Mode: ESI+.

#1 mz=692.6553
strong (>30%): 262.2529 [C18H32N+] 674.6458 [C44H84NO3+ (H2O lost)]
medium (5-30%): 67.0551 [C5H7+] 69.0707 [C5H9+] 79.0550 [C6H7+] 81.0706 [C6H9+] 93.0704 [C7H9+] 94.0659 [C6H8N+] 95.0860 [C7H11+] 121.1016 [C9H13+] 250.2529 [C17H32N+] 280.2647 [C18H34NO+] 656.6347 [C44H82NO2+ (2 H2O lost)]
weak (<5%): 56.0504 82.0658 83.0862 91.0548 95.0738 96.0814 105.0703 [C8H9+] 107.0860 109.1018 119.0860 133.1012 135.1174 245.2259 302.2722 644.6325
-> Likely formula C44H85NO4 ([M+H]+, ion C44H86NO4+). Likely class: Fatty Acyls. tR 7.8 min.

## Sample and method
Organism or sample type: Baliospermum solanifolium
Instrument: Q Exactive
Extract: ethyl acetate (100%)
Method: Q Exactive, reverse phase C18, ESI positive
Material: leaves
Study: sdiv ecometabolomics toydataset
Keywords: ecometabolomics
Repository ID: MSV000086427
